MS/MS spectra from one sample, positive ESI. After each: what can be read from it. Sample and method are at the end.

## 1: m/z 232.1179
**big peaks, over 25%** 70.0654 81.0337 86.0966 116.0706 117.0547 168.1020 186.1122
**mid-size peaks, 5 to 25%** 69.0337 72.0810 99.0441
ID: Likely formula C10H17NO5 ([M+H]+, ion C10H18NO5+). Class: Carboxylic acids and derivatives. Retention 41 s.
Peak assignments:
- 69.0337 C4H5O+
- 70.0654 C4H8N+
- 72.0810 C4H10N+
- 81.0337 C5H5O+
- 86.0966 C5H12N+
- 99.0441 C5H7O2+
- 116.0706 C5H10NO2+
- 117.0547 C5H9O3+
- 168.1020 C9H14NO2+ loss of CH2O2 + H2O
- 186.1122 C9H16NO3+ loss of CH2O2

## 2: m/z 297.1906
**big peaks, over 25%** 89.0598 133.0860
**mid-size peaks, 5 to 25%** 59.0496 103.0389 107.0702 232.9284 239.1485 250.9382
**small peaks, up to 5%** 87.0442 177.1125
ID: Likely formula C13H28O7 ([M+H]+, ion C13H29O7+). Class: Organooxygen compounds. Retention 132 s.
Candidates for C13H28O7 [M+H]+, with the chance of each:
- hexaethylene glycol monomethyl ether, COCCOCCOCCOCCOCCOCCO, p=19%
- CC(CO)OCCOCCOCCOCCOCCO (in silico), p=11%
- OCCCOCCOCCOCCOCCOCCO, p=10%
- CC(O)COCCOCCOCCOCCOCCO, p=9%
- none of these, p=51%
Peak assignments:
- 59.0496 C3H7O+
- 87.0442 C4H7O2+
- 89.0598 C4H9O2+
- 103.0389 C4H7O3+
- 107.0702 C4H11O3+
- 133.0860 C6H13O3+
- 239.1485 C10H23O6+ loss of C3H6O

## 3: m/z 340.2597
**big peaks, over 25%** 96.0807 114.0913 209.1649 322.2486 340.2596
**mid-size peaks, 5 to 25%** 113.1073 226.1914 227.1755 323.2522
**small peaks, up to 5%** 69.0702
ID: Composition C18H34N3O3+; not identified further. Class: Lactams. Retention 147 s.
Peak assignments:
- 69.0702 C5H9+
- 96.0807 C6H10N+
- 113.1073 C6H13N2+
- 114.0913 C6H12NO+
- 209.1649 C12H21N2O+
- 226.1914 C12H24N3O+
- 227.1755 C12H23N2O2+
- 322.2486 C18H32N3O2+ loss of H2O
- 340.2596 C18H34N3O3+ (precursor)

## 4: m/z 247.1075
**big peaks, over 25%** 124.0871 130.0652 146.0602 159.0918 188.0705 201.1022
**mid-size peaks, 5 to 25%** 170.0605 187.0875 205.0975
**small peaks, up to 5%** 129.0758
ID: N-Acetyltryptophan, C13H14N2O3, [M+H]+, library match (level 2). SMILES CC(O)=NC(Cc1c[nH]c2ccccc12)C(=O)O. Class: Carboxylic acids and derivatives. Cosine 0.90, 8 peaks. Retention 174 s.
Peak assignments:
- 130.0652 C9H8N+ indolylmethyl (quinolinium)
- 146.0602 C9H8NO+
- 159.0918 C10H11N2+ tryptophan immonium
- 170.0605 C11H8NO+ loss of C2H7NO2
- 187.0875 C11H11N2O+ loss of C2H4O2
- 188.0705 C11H10NO2+ from *C(Cc1c[nH]c2ccccc12)C(=O)O
- 201.1022 C12H13N2O+ loss of CH2O2
- 205.0975 C11H13N2O2+ loss of C2H2O

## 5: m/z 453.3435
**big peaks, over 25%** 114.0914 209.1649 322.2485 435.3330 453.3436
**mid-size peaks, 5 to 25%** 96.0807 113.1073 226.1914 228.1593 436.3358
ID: Composition C24H45N4O4+; not identified further. Class: Lactams. Retention 177 s.
Peak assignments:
- 96.0807 C6H10N+
- 113.1073 C6H13N2+
- 114.0914 C6H12NO+
- 209.1649 C12H21N2O+
- 226.1914 C12H24N3O+
- 228.1593 C12H22NO3+
- 322.2485 C18H32N3O2+
- 435.3330 C24H43N4O3+ loss of H2O
- 453.3436 C24H45N4O4+ (precursor)

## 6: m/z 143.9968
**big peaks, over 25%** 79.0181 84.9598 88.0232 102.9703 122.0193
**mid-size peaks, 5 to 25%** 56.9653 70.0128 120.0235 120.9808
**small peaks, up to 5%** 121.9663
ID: No confident match or formula. Retention 180 s.

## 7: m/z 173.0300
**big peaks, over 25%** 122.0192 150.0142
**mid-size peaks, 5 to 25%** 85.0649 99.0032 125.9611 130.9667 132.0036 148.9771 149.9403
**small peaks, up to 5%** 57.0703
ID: Not annotated. Retention 237 s.

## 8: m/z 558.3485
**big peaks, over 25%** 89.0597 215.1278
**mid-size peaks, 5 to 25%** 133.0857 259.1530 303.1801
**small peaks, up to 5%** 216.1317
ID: Likely formula C25H48O12 ([M+NH4]+, ion C25H52NO12+). Retention 242 s.
Candidates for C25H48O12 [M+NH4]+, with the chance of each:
- O=C(O)CCCCCCCC(=O)OCCOCCOCCOCCOCCOCCOCCOCCO (in silico), p=13%
- O=C(CCCCCCCC(=O)OCCOCCOCCOCCO)OCCOCCOCCOCCO (in silico), p=9%
- none of these, p=78%
Peak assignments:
- 89.0597 C4H9O2+
- 133.0857 C6H13O3+
- 215.1278 C11H19O4+
- 259.1530 C13H23O5+
- 303.1801 C15H27O6+

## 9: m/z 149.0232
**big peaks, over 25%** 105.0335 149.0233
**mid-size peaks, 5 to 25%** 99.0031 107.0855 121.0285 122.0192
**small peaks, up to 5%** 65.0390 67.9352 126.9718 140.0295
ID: Composition C8H5O3+; not identified further. Retention 264 s.
Peak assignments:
- 65.0390 C5H5+ loss of C3O3
- 105.0335 C7H5O+ loss of CO2
- 121.0285 C7H5O2+ loss of CO
- 149.0233 C8H5O3+ (precursor)

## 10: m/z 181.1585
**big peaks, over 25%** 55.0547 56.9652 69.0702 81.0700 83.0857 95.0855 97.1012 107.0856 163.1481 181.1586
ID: Composition C12H21O+; not identified further. Retention 279 s.
Peak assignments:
- 55.0547 C4H7+
- 69.0702 C5H9+
- 81.0700 C6H9+
- 83.0857 C6H11+ loss of C6H10O
- 95.0855 C7H11+ loss of C5H10O
- 97.1012 C7H13+ loss of C5H8O
- 107.0856 C8H11+ loss of C4H10O
- 163.1481 C12H19+ loss of H2O
- 181.1586 C12H21O+ (precursor)

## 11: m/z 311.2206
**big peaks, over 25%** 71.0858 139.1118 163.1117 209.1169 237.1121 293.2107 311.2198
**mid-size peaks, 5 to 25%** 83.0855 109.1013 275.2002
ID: Composition C18H31O4+; not identified further. Retention 308 s.
Peak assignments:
- 71.0858 C5H11+
- 83.0855 C6H11+
- 109.1013 C8H13+
- 139.1118 C9H15O+
- 163.1117 C11H15O+
- 209.1169 C12H17O3+
- 275.2002 C18H27O2+ loss of 2 H2O
- 293.2107 C18H29O3+ loss of H2O
- 311.2198 C18H31O4+ (precursor)

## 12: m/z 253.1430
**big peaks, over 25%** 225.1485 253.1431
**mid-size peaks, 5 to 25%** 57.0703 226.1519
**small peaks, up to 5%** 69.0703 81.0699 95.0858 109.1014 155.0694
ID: Likely formula C14H20O4 ([M+H]+, ion C14H21O4+). Retention 316 s.
Candidates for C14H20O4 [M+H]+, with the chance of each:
- CCCCCCCc1cc(OC)c(C=O)c(=O)o1 (in silico), p=8%
- 3,5-ditert-butyl-4-hydroxy-6-oxopyran-2-carbaldehyde, CC(C)(C)c1c(C=O)oc(=O)c(C(C)(C)C)c1O, p=4%
- none of these, p=88%
Peak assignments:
- 57.0703 C4H9+
- 95.0858 C7H11+
- 155.0694 C8H11O3+ loss of C6H10O
- 225.1485 C13H21O3+ loss of CO
- 253.1431 C14H21O4+ (precursor)

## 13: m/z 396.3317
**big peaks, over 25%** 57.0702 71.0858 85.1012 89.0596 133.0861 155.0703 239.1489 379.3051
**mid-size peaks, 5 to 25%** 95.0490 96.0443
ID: Composition C20H46NO6+; not identified further. Class: Organooxygen compounds. Retention 352 s.
Peak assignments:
- 57.0702 C4H9+
- 71.0858 C5H11+
- 85.1012 C6H13+
- 89.0596 C4H9O2+
- 95.0490 C6H7O+
- 133.0861 C6H13O3+
- 155.0703 C8H11O3+
- 239.1489 C10H23O6+
- 379.3051 C20H43O6+ loss of NH3

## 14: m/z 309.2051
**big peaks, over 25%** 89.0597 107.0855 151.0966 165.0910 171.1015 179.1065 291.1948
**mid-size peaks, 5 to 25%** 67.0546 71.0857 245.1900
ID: Tentative composition C18H29O4+. Retention 368 s.
Peak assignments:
- 67.0546 C5H7+
- 71.0857 C5H11+
- 107.0855 C8H11+
- 151.0966 C6H15O4+
- 165.0910 C10H13O2+
- 171.1015 C9H15O3+
- 179.1065 C11H15O2+
- 245.1900 C17H25O+ loss of CH2O2 + H2O
- 291.1948 C18H27O3+ loss of H2O

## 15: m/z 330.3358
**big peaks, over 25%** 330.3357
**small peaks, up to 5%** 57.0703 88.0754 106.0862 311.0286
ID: Composition C20H44NO2+; not identified further. Retention 369 s.
Candidates, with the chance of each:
- 2-[hexadecyl(2-hydroxyethyl)amino]ethanol, CCCCCCCCCCCCCCCCN(CCO)CCO as [M+H]+, p=37%
- eicosanoate, CCCCCCCCCCCCCCCCCCCC(=O)O as [M+NH4]+, p=14%
- Methyl nonadecanoate, CCCCCCCCCCCCCCCCCCC(=O)OC as [M+NH4]+, p=4%
- none of these, p=45%
Peak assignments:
- 57.0703 C4H9+
- 88.0754 C4H10NO+
- 106.0862 C4H12NO2+
- 330.3357 C20H44NO2+ (precursor)

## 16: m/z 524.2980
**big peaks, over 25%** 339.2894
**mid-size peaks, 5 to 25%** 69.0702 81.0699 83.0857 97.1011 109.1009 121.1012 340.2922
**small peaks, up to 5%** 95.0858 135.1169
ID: Composition C24H47NO9P+; not identified further. Class: Glycerophospholipids. Retention 370 s.
Peak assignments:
- 69.0702 C5H9+
- 81.0699 C6H9+
- 83.0857 C6H11+
- 95.0858 C7H11+
- 97.1011 C7H13+
- 109.1009 C8H13+
- 121.1012 C9H13+
- 339.2894 C21H39O3+

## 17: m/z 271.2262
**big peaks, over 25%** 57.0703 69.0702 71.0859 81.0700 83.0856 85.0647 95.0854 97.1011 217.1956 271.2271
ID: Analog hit: FA 16:1 | [M+H]+ | delta +15.9949 | +O. (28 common, 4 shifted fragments) So [M+H]+ of C16H30O3. Reads as an extra oxygen (hydroxylated or oxidized form). The scaffold is a hypothesis. Retention 377 s.
Peak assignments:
- 57.0703 C4H9+
- 69.0702 C5H9+
- 71.0859 C5H11+
- 81.0700 C6H9+
- 83.0856 C6H11+
- 85.0647 C5H9O+
- 95.0854 C7H11+
- 97.1011 C7H13+
- 271.2271 C16H31O3+ (precursor)

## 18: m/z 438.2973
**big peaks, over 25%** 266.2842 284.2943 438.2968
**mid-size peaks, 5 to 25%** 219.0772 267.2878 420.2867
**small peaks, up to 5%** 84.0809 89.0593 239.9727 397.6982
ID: [M+H]+ of LPE O-16:1, C21H44NO6P. Retention 381 s.
Peak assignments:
- 84.0809 C5H10N+
- 219.0772 C9H16O4P+
- 266.2842 C18H36N+
- 284.2943 C18H38NO+
- 420.2867 C21H43NO5P+ loss of H2O
- 438.2968 C21H45NO6P+ (precursor)

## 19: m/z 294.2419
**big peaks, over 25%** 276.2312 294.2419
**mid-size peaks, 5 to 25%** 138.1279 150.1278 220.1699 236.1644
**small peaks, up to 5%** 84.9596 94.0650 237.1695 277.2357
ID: Likely formula C18H31NO2 ([M+H]+, ion C18H32NO2+). Retention 403 s.
Peak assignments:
- 94.0650 C6H8N+
- 138.1279 C9H16N+
- 150.1278 C10H16N+
- 220.1699 C14H22NO+ loss of C4H10O
- 236.1644 C14H22NO2+ loss of C4H10
- 276.2312 C18H30NO+ loss of H2O
- 294.2419 C18H32NO2+ (precursor)

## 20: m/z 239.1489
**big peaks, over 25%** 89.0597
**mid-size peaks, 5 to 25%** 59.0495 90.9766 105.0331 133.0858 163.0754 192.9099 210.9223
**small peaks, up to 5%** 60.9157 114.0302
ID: Likely formula C10H22O6 ([M+H]+, ion C10H23O6+). Retention 482 s.
Candidates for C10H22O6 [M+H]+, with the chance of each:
- pentaethylene glycol, OCCOCCOCCOCCOCCO, p=30%
- none of these, p=70%
Peak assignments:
- 59.0495 C3H7O+
- 89.0597 C4H9O2+
- 105.0331 C7H5O+
- 133.0858 C6H13O3+

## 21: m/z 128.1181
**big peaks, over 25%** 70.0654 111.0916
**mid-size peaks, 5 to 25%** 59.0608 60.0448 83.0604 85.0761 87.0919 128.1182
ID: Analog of 1-Methylhistamine (Cn1cnc(CCN)c1); mass difference +2.0157, +H2. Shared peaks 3, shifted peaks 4. Likely C6H13N3, observed as [M+H]+. The formula is firmer than the structure. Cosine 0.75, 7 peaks. Retention 684 s.
Peak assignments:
- 70.0654 C4H8N+ loss of C2H6N2
- 83.0604 C4H7N2+ loss of C2H7N
- 111.0916 C6H11N2+ loss of NH3
- 128.1182 C6H14N3+ (precursor)

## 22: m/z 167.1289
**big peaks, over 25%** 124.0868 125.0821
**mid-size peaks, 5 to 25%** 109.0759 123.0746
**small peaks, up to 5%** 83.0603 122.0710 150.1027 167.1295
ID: Composition C8H15N4+; not identified further. Retention 697 s.
Peak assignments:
- 83.0603 C4H7N2+ loss of C4H8N2
- 109.0759 C6H9N2+ loss of C2H6N2
- 122.0710 C6H8N3+ loss of C2H7N
- 124.0868 C6H10N3+ loss of C2H5N
- 125.0821 C5H9N4+ loss of C3H6
- 150.1027 C8H12N3+ loss of NH3
- 167.1295 C8H15N4+ (precursor)

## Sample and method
Species: Homo sapiens
Acquired on: Q Exactive
Preparation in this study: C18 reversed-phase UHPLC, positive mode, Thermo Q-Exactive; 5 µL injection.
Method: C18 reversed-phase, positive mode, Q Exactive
Time: waking
Project: SEED - - part 1 Jan 2018
